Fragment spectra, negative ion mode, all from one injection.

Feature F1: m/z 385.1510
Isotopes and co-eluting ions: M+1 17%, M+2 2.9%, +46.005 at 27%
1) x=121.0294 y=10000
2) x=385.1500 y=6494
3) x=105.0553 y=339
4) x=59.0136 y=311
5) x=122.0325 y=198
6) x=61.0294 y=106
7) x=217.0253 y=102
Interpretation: Likely formula C18H26O9 ([M-H]-, ion C18H25O9-). Class: Benzene and substituted derivatives. Confidence 0.96. Eluted at 501 s. Energy setting: 30.
Assigned peaks: 121.0294 = C7H5O2- | 385.1500 = C18H25O9- precursor
Possible structures for C18H26O9 [M-H]- (probability): O=C(O)c1ccc(C(=O)OCCOCCOCCOCCOCCO)cc1 (in silico), p=0.11 | O=C(O)c1ccccc1C(=O)OCCOCCOCCOCCOCCO (in silico), p=0.07 | O=C(OCCOCCO)c1ccccc1C(=O)OCCOCCOCCO, p=0.03 | none of these, p=0.79

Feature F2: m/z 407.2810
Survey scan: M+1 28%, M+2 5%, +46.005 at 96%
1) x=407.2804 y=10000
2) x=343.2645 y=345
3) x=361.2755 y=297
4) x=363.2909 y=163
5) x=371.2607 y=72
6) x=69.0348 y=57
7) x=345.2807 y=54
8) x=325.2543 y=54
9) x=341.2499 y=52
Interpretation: The ion is C24H39O5-. Class: Steroids and steroid derivatives. Possibly formed in the source. Confidence 1.00. Eluted at 604 s. Energy setting: 30.
Assigned peaks: 69.0348 = C4H5O- | 325.2543 = C23H33O- (CH6O4 lost) | 341.2499 = C23H33O2- (CH6O3 lost) | 343.2645 = C23H35O2- (CH2O2 + H2O lost) | 345.2807 = C23H37O2- (CH2O3 lost) | 361.2755 = C23H37O3- (CH2O2 lost) | 363.2909 = C23H39O3- (CO2 lost) | 371.2607 = C24H35O3- (2 H2O lost) | 407.2804 = C24H39O5- precursor

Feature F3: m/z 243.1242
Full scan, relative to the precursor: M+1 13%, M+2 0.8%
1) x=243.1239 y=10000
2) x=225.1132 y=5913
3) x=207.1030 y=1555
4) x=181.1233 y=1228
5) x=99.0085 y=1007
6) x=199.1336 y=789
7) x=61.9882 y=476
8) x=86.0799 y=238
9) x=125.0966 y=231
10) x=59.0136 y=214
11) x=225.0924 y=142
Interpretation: [M-H]- of 4-Oxododecanedioic acid (C12H20O5); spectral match. O=C(O)CCCCCCCC(=O)CCC(=O)O. (Organic acids and derivatives / Keto acids and derivatives). Eluted at 530 s. Energy setting: 30.
Assigned peaks: 99.0085 = C4H3O3- | 125.0966 = C8H13O- | 181.1233 = C11H17O2- (CH2O3 lost) | 199.1336 = C11H19O3- (CO2 lost) | 207.1030 = C12H15O3- (2 H2O lost) | 225.1132 = C12H17O4- (H2O lost) | 243.1239 = C12H19O5- precursor

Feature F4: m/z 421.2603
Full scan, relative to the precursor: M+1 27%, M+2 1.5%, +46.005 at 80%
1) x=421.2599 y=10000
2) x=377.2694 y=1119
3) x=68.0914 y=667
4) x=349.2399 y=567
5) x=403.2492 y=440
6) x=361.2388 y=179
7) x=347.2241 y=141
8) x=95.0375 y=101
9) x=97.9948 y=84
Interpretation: The ion is C24H37O6-. Confidence 1.00. Eluted at 620 s. Energy setting: 30.
Assigned peaks: 347.2241 = C21H31O4- (C3H6O2 lost) | 349.2399 = C21H33O4- (C3H4O2 lost) | 361.2388 = C22H33O4- (C2H4O2 lost) | 377.2694 = C23H37O4- (CO2 lost) | 403.2492 = C24H35O5- (H2O lost) | 421.2599 = C24H37O6- precursor

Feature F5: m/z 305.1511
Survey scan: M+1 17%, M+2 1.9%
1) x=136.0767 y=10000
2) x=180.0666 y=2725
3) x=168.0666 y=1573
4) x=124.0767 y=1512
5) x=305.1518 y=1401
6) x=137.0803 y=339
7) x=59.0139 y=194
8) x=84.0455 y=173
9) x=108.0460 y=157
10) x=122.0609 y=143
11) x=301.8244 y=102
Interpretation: Likely formula C16H22N2O4 ([M-H]-, ion C16H21N2O4-). Confidence 0.73. Eluted at 476 s. Energy setting: 30.
Assigned peaks: 124.0767 = C7H10NO- | 136.0767 = C8H10NO- | 168.0666 = C8H10NO3- | 180.0666 = C9H10NO3- | 305.1518 = C16H21N2O4- precursor

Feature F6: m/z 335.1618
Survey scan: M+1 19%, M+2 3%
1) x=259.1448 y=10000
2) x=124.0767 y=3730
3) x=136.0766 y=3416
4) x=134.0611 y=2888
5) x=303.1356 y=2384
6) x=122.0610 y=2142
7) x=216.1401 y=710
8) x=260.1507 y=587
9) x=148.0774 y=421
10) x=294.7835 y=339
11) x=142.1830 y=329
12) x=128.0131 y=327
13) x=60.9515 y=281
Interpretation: Likely formula C17H24N2O5 ([M-H]-, ion C17H23N2O5-). Confidence 0.73. Eluted at 493 s. Energy setting: 30.
Assigned peaks: 122.0610 = C7H8NO- | 124.0767 = C7H10NO- | 134.0611 = C8H8NO- | 136.0766 = C8H10NO- | 148.0774 = C9H10NO- | 216.1401 = C14H18NO- | 259.1448 = C15H19N2O2- (C2H4O3 lost) | 303.1356 = C16H19N2O4- (CH4O lost)

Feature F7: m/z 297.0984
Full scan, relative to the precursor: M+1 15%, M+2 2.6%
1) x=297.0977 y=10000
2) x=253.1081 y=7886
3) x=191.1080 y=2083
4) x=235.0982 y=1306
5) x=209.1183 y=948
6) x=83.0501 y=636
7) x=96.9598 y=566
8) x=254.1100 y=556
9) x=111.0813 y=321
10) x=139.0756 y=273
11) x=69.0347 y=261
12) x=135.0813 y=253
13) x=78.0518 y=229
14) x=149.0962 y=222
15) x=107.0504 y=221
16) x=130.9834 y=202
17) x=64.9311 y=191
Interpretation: Likely formula C14H18O7 ([M-H]-, ion C14H17O7-). Confidence 0.98. Eluted at 536 s. Energy setting: 30.
Assigned peaks: 83.0501 = C5H7O- | 111.0813 = C7H11O- | 191.1080 = C12H15O2- | 209.1183 = C12H17O3- (C2O4 lost) | 235.0982 = C13H15O4- (CH2O3 lost) | 253.1081 = C13H17O5- (CO2 lost) | 297.0977 = C14H17O7- precursor

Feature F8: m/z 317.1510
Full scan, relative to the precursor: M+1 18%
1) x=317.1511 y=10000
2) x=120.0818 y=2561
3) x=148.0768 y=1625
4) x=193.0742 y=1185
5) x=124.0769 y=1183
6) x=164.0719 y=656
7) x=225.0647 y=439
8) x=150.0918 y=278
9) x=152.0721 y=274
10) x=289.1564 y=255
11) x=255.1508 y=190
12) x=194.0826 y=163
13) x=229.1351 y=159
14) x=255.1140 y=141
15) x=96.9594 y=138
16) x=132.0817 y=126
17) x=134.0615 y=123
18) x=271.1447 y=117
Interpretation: Likely formula C17H22N2O4 ([M-H]-, ion C17H21N2O4-). Confidence 0.74. Eluted at 519 s. Energy setting: 30.
Assigned peaks: 120.0818 = C8H10N- | 124.0769 = C7H10NO- | 132.0817 = C9H10N- | 134.0615 = C8H8NO- | 148.0768 = C9H10NO- | 150.0918 = C9H12NO- | 152.0721 = C8H10NO2- | 164.0719 = C9H10NO2- | 193.0742 = C10H11NO3-• | 194.0826 = C10H12NO3- | 229.1351 = C14H17N2O- (C3H4O3 lost) | 255.1140 = C15H15N2O2- (C2H6O2 lost) | 255.1508 = C16H19N2O- (CH2O3 lost) | 271.1447 = C16H19N2O2- (CH2O2 lost) | 289.1564 = C16H21N2O3- (CO lost) | 317.1511 = C17H21N2O4- precursor

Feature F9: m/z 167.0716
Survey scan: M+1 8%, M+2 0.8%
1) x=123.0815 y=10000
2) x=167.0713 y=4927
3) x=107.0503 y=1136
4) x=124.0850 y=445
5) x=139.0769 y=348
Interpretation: The ion is C9H11O3-. Confidence 1.00. Eluted at 483 s. Energy setting: 30.
Assigned peaks: 107.0503 = C7H7O- (C2H4O2 lost) | 123.0815 = C8H11O- (CO2 lost) | 167.0713 = C9H11O3- precursor

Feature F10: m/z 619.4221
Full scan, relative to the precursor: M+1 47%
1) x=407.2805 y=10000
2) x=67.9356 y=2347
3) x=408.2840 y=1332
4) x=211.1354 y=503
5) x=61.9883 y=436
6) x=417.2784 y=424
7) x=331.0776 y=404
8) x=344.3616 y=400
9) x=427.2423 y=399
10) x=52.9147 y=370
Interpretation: Unknown. Eluted at 608 s. Energy setting: 30.

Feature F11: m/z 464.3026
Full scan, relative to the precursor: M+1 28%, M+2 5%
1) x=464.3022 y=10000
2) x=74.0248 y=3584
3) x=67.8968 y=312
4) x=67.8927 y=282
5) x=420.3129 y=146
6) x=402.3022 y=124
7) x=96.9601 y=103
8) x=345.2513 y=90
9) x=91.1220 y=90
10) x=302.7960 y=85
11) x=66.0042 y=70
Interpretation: [M-H]- of C26H43NO6: glycocholic acid, CC(CCC(=O)NCC(=O)O)C1CCC2C3C(O)CC4CC(O)CCC4(C)C3CC(O)C12C, or an isomer much like it. Class: Steroids and steroid derivatives. Confidence 0.92. Eluted at 589 s. Energy setting: 30.
Assigned peaks: 74.0248 = C2H4NO2- | 420.3129 = C25H42NO4- (CO2 lost) | 464.3022 = C26H42NO6- precursor
Possible structures for C26H43NO6 [M-H]- (probability): glycocholic acid, CC(CCC(=O)NCC(=O)O)C1CCC2C3C(O)CC4CC(O)CCC4(C)C3CC(O)C12C, p=0.18 | glycohyocholic acid, CC(CCC(=O)NCC(=O)O)C1CCC2C3C(O)C(O)C4CC(O)CCC4(C)C3CCC12C, p=0.09 | CC(CCC(=O)NCC(=O)O)C1CCC2C3CC(O)C4CC(O)CCC4(C)C3CC(O)C12C, p=0.07 | CC(CCC(=O)NCC(=O)O)C1CCC2C3(O)CCC4CC(O)CCC4(C)C3CC(O)C12C, p=0.06 | CC(CCC(=O)NCC(=O)O)C1CCC2C3CC(O)C4(O)CC(O)CCC4(C)C3CCC12C, p=0.05 | none of these, p=0.55

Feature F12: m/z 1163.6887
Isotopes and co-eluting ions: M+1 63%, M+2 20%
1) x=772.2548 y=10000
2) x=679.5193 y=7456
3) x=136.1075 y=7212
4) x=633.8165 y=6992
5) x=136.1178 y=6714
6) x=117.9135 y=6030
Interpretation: Unassigned. Eluted at 537 s. Energy setting: 30.

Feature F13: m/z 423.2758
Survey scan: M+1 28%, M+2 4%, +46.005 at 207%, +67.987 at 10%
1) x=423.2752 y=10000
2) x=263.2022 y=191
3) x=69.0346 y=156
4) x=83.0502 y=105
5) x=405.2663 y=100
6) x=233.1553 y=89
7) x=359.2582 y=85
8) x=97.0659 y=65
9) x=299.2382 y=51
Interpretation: Likely formula C24H40O6 ([M-H]-, ion C24H39O6-). Class: Steroids and steroid derivatives. Confidence 0.95. Eluted at 593 s. Energy setting: 30.
Assigned peaks: 69.0346 = C4H5O- | 83.0502 = C5H7O- | 97.0659 = C6H9O- | 233.1553 = C15H21O2- | 263.2022 = C17H27O2- | 299.2382 = C21H31O- | 359.2582 = C23H35O3- (CH2O2 + H2O lost) | 405.2663 = C24H37O5- (H2O lost) | 423.2752 = C24H39O6- precursor
Possible structures for C24H40O6 [M-H]- (probability): CC(CC(O)C(=O)O)C1CC(O)C2C3C(O)CC4CC(O)CCC4(C)C3CCC12C, p=0.19 | CC(CCC(=O)O)C1(O)CCC2C3C(O)CC4CC(O)CCC4(C)C3CC(O)C21C, p=0.08 | CC(CC(O)C(=O)O)C1(O)CCC2C3C(O)CC4CC(O)CCC4(C)C3CCC21C, p=0.06 | CC(CCC(=O)O)C1CCC2C3C(O)C(O)C4CC(O)CCC4(C)C3CC(O)C12C, p=0.06 | alpha-Phocaecholic acid, CC(CC(O)C(=O)O)C1CCC2C3C(O)CC4CC(O)CCC4(C)C3CC(O)C12C, p=0.05 | none of these, p=0.56

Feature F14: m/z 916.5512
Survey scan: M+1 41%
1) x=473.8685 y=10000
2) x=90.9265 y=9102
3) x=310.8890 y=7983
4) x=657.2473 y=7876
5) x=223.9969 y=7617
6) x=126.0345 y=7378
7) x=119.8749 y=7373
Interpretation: Not annotated. Eluted at 496 s. Energy setting: 30.

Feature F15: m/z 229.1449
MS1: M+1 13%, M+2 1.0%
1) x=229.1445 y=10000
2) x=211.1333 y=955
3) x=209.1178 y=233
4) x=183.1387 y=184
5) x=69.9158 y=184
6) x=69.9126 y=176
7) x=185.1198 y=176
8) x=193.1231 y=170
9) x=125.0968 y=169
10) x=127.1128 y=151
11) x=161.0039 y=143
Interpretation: The ion is C12H21O4-. Confidence 1.00. Eluted at 483 s. Energy setting: 30.
Assigned peaks: 125.0968 = C8H13O- | 127.1128 = C8H15O- | 183.1387 = C11H19O2- (CH2O2 lost) | 193.1231 = C12H17O2- (2 H2O lost) | 211.1333 = C12H19O3- (H2O lost) | 229.1445 = C12H21O4- precursor

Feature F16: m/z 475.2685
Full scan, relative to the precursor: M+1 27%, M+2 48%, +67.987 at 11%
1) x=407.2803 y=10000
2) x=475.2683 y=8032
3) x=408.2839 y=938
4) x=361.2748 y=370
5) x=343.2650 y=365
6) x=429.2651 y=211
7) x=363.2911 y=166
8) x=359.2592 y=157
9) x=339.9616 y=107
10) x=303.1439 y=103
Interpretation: The ion is C25H40NaO7-. Another ion of the same compound would help confirm this. Confidence 0.97. Eluted at 605 s. Energy setting: 30.
Assigned peaks: 407.2803 = C24H39O5- (CHNaO2 lost) | 475.2683 = C25H40NaO7- precursor

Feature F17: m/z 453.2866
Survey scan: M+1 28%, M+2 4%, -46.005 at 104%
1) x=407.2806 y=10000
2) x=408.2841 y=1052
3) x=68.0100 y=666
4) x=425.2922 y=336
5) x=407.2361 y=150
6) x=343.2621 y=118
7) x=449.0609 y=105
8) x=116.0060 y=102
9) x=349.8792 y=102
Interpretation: The ion is C25H41O7-. Class: Steroids and steroid derivatives. Confidence 0.99. Eluted at 604 s. Energy setting: 30.
Assigned peaks: 407.2806 = C24H39O5- (CH2O2 lost)

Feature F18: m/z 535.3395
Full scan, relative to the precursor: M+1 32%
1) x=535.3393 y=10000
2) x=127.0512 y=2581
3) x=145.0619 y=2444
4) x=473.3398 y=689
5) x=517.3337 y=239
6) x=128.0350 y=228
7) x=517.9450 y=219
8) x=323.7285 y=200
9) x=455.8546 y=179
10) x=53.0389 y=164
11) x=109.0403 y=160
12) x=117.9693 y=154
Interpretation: [M-H]- of C29H48N2O7: Gln-CA, CC(CCC(=O)NC(CCC(N)=O)C(=O)O)C1CCC2C3C(O)CC4CC(O)CCC4(C)C3CC(O)C12C, or an isomer much like it. Class: Steroids and steroid derivatives. Confidence 0.99. Eluted at 554 s. Energy setting: 30.
Assigned peaks: 53.0389 = C4H5- | 109.0403 = C5H5N2O- | 127.0512 = C5H7N2O2- | 128.0350 = C5H6NO3- | 145.0619 = C5H9N2O3- | 473.3398 = C28H45N2O4- (CH2O3 lost) | 535.3393 = C29H47N2O7- precursor

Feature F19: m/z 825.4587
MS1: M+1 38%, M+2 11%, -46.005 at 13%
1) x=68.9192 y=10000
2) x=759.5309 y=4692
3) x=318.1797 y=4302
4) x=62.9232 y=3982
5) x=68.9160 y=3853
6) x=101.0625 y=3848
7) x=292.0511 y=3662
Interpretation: Not annotated. Eluted at 478 s. Energy setting: 30.

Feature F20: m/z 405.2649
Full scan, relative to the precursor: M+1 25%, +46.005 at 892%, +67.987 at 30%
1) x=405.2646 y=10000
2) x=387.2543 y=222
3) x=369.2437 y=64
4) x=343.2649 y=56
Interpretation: Likely formula C24H38O5 ([M-H]-, ion C24H37O5-). Class: Steroids and steroid derivatives. Confidence 1.00. Eluted at 636 s. Energy setting: 30.
Assigned peaks: 343.2649 = C23H35O2- (CH2O3 lost) | 369.2437 = C24H33O3- (2 H2O lost) | 387.2543 = C24H35O4- (H2O lost) | 405.2646 = C24H37O5- precursor
Possible structures for C24H38O5 [M-H]- (probability): 7-Ketodeoxycholic acid, CC(CCC(=O)O)C1CCC2C3C(=O)CC4CC(O)CCC4(C)C3CC(O)C12C, p=0.10 | CC(CCC(=O)O)C1CCC2C3C(O)C(=O)C4CC(O)CCC4(C)C3CCC12C, p=0.08 | CC(CCC(=O)O)C1CCC2C3C(CCC12C)C1(C)CCC(O)CC1(O)C3C=O, p=0.06 | CC(CCC(=O)O)C1CCC2C3CCC4CC(O)CCC4(C)C3C(O)C(=O)C12C, p=0.06 | 6beta,12alpha-Dihydroxy-3-oxo-5beta-cholan-24-oic Acid, CC(CCC(=O)O)C1CCC2C3CC(O)C4CC(=O)CCC4(C)C3CC(O)C12C, p=0.05 | none of these, p=0.65

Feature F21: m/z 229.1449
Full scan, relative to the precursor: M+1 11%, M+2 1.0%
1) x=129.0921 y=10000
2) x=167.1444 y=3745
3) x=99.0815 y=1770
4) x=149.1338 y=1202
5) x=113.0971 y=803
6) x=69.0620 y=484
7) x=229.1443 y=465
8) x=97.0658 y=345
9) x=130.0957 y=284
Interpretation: The ion is C12H21O4-. Confidence 1.00. Eluted at 581 s. Energy setting: 30.
Assigned peaks: 99.0815 = C6H11O- | 113.0971 = C7H13O- | 129.0921 = C7H13O2- | 149.1338 = C11H17- (CH4O4 lost) | 167.1444 = C11H19O- (CH2O3 lost) | 229.1443 = C12H21O4- precursor

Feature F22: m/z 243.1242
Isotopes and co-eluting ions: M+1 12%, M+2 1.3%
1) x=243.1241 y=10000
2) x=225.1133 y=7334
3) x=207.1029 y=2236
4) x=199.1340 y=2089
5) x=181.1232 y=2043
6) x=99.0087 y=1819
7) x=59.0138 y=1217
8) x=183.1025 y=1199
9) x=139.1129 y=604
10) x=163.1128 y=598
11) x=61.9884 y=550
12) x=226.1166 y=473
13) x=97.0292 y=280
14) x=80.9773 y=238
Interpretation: Putatively 4-Oxododecanedioic acid (C12H20O5, [M-H]-): O=C(O)CCCCCCCC(=O)CCC(=O)O. Belongs to Organic acids and derivatives / Keto acids and derivatives. Eluted at 497 s. Energy setting: 30.
Assigned peaks: 59.0138 = C2H3O2- acetate or sugar cross-ring ion | 97.0292 = C5H5O2- | 99.0087 = C4H3O3- | 163.1128 = C11H15O- (CH4O4 lost) | 181.1232 = C11H17O2- (CH2O3 lost) | 183.1025 = C10H15O3- (C2H4O2 lost) | 199.1340 = C11H19O3- (CO2 lost) | 207.1029 = C12H15O3- (2 H2O lost) | 225.1133 = C12H17O4- (H2O lost) | 243.1241 = C12H19O5- precursor

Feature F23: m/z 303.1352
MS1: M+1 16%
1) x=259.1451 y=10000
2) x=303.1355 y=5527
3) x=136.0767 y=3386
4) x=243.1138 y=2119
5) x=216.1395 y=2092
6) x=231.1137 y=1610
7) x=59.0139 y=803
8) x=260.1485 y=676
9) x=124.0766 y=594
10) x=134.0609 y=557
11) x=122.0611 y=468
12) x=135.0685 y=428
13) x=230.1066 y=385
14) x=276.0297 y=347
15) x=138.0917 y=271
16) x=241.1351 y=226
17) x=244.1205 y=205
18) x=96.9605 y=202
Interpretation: The ion is C16H19N2O4-. Confidence 0.99. Eluted at 494 s. Energy setting: 30.
Assigned peaks: 59.0139 = C2H3O2- | 122.0611 = C7H8NO- | 124.0766 = C7H10NO- | 134.0609 = C8H8NO- | 136.0767 = C8H10NO- | 216.1395 = C14H18NO- (C2HNO3 lost) | 231.1137 = C13H15N2O2- (C3H4O2 lost) | 243.1138 = C14H15N2O2- (C2H4O2 lost) | 259.1451 = C15H19N2O2- (CO2 lost) | 303.1355 = C16H19N2O4- precursor

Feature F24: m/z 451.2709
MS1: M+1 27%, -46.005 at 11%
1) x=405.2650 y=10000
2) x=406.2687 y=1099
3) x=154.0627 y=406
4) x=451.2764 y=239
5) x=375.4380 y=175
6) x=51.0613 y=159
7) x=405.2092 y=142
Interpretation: The ion is C25H39O7-. Class: Steroids and steroid derivatives. Confidence 0.98. Eluted at 633 s. Energy setting: 30.
Assigned peaks: 405.2650 = C24H37O5- (CH2O2 lost)

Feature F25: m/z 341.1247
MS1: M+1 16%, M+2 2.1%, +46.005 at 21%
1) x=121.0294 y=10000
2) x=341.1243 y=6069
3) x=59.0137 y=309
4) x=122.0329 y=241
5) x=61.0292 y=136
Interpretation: Likely formula C16H22O8 ([M-H]-, ion C16H21O8-). Class: Benzene and substituted derivatives. Confidence 0.99. Eluted at 483 s. Energy setting: 30.
Assigned peaks: 121.0294 = C7H5O2- | 341.1243 = C16H21O8- precursor
Possible structures for C16H22O8 [M-H]- (probability): O=C(O)c1ccc(C(=O)OCCOCCOCCOCCO)cc1 (in silico), p=0.15 | bis[2-(2-hydroxyethoxy)ethyl] benzene-1,4-dicarboxylate, O=C(OCCOCCO)c1ccc(C(=O)OCCOCCO)cc1, p=0.05 | O=C(O)c1cccc(C(=O)OCCOCCOCCOCCO)c1 (in silico), p=0.03 | none of these, p=0.77

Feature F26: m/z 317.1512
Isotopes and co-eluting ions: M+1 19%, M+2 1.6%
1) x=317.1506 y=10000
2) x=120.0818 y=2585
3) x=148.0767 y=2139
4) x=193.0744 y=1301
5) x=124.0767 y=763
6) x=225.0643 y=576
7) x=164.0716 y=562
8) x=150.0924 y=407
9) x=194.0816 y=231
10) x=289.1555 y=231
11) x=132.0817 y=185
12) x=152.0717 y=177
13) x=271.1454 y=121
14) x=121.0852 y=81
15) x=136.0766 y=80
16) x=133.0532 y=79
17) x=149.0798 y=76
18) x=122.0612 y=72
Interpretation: Likely formula C17H22N2O4 ([M-H]-, ion C17H21N2O4-). Confidence 0.74. Eluted at 541 s. Energy setting: 30.
Assigned peaks: 120.0818 = C8H10N- | 124.0767 = C7H10NO- | 132.0817 = C9H10N- | 148.0767 = C9H10NO- | 150.0924 = C9H12NO- | 152.0717 = C8H10NO2- | 164.0716 = C9H10NO2- | 193.0744 = C10H11NO3-• | 194.0816 = C10H12NO3- | 271.1454 = C16H19N2O2- (CH2O2 lost) | 289.1555 = C16H21N2O3- (CO lost) | 317.1506 = C17H21N2O4- precursor

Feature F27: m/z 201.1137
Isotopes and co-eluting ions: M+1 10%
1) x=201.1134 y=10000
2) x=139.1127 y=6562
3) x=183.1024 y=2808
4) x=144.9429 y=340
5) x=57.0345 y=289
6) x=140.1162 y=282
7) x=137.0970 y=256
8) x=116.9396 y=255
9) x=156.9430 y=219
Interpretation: Likely formula C10H18O4 ([M-H]-, ion C10H17O4-). Confidence 0.89. Eluted at 566 s. Energy setting: 30.
Assigned peaks: 57.0345 = C3H5O- | 139.1127 = C9H15O- (CH2O3 lost) | 183.1024 = C10H15O3- (H2O lost) | 201.1134 = C10H17O4- precursor
Possible structures for C10H18O4 [M-H]- (probability): Sebacic acid, O=C(O)CCCCCCCCC(=O)O, p=0.15 | none of these, p=0.85

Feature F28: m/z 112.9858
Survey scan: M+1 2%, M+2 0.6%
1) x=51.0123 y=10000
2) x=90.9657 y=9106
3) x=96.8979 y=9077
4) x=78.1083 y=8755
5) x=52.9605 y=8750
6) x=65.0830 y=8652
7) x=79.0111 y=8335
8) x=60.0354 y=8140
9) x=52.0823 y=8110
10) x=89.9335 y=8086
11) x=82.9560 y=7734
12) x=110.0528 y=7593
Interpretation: Unknown. Eluted at 540 s. Energy setting: 30.

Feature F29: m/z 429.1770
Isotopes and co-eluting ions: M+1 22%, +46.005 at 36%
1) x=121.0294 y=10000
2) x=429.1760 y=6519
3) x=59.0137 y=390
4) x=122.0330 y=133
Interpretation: Likely formula C20H30O10 ([M-H]-, ion C20H29O10-). Class: Benzene and substituted derivatives. Confidence 0.97. Eluted at 516 s. Energy setting: 30.
Assigned peaks: 121.0294 = C7H5O2- | 429.1760 = C20H29O10- precursor
Possible structures for C20H30O10 [M-H]- (probability): O=C(O)c1ccc(C(=O)OCCOCCOCCOCCOCCOCCO)cc1 (in silico), p=0.15 | O=C(O)c1cccc(C(=O)OCCOCCOCCOCCOCCOCCO)c1 (in silico), p=0.03 | none of these, p=0.82

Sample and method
MS platform: Thermo Scientific Q Exactive Plus
